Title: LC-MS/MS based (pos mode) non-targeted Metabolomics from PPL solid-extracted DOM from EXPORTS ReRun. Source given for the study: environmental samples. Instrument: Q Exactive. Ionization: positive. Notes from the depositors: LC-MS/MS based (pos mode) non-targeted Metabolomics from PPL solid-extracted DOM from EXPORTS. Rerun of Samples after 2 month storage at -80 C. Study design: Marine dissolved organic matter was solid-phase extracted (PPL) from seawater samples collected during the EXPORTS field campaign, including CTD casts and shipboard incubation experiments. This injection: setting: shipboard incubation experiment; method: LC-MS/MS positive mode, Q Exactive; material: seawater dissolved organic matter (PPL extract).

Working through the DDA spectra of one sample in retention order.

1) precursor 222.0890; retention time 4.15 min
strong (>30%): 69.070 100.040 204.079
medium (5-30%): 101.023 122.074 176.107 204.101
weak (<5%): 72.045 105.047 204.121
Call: C9H17ClNO3+; most likely C9H16ClNO3 as [M+H]+. No structure assigned. (p = 0.93).
Assigned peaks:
69.070 C5H9+
72.045 C3H6NO+
100.040 C4H6NO2+
101.023 C4H5O3+
105.047 C5H10Cl+
122.074 C5H13ClN+
204.079 C9H15ClNO2+ (H2O lost)
Ranked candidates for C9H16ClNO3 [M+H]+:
O=C(O)CCC(=O)NCCCCCCl (in silico) 21%
none of these 79%

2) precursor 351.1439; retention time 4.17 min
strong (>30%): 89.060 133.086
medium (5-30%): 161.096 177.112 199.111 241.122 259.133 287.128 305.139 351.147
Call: C18H23O7+; most likely C18H22O7 as [M+H]+. No structure assigned. (p = 0.98).
Assigned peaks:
89.060 C4H9O2+
133.086 C6H13O3+
161.096 C11H13O+
177.112 C8H17O4+
199.111 C14H15O+
241.122 C16H17O2+
259.133 C16H19O3+ (C2H4O4 lost)
287.128 C17H19O4+ (CH2O2 + H2O lost)
305.139 C17H21O5+ (CH2O2 lost)
351.147 C18H23O7+ precursor

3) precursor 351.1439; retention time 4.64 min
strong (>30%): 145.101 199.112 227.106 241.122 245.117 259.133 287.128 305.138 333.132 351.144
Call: C18H23O7+; most likely C18H22O7 as [M+H]+. No structure assigned. (p = 0.98).
Assigned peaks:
145.101 C11H13+
199.112 C14H15O+
241.122 C16H17O2+
245.117 C15H17O3+
259.133 C16H19O3+ (C2H4O4 lost)
287.128 C17H19O4+ (CH2O2 + H2O lost)
305.138 C17H21O5+ (CH2O2 lost)
351.144 C18H23O7+ precursor

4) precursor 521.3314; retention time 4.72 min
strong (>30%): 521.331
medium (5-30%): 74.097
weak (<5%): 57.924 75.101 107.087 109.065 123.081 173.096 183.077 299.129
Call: C25H46N4NaO6+; most likely C25H46N4O6 as [M+Na]+. No structure assigned. Likely class: Fatty Acyls. Another ion of the same compound would help confirm this. (p = 0.93).
Assigned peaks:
74.097 C4H12N+
107.087 C8H11+
109.065 C7H9O+
123.081 C8H11O+
173.096 C12H13O+
183.077 C8H11N2O3+
521.331 C25H46N4NaO6+ precursor

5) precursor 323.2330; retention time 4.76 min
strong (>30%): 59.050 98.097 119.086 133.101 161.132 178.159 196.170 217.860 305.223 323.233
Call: Best ion formula, uncertain: C18H31N2O3+. (p = 0.67).
Assigned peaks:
59.050 C3H7O+
98.097 C6H12N+
119.086 C9H11+
133.101 C10H13+
161.132 C12H17+
178.159 C12H20N+
196.170 C12H22NO+
305.223 C18H29N2O2+ (H2O lost)
323.233 C18H31N2O3+ precursor
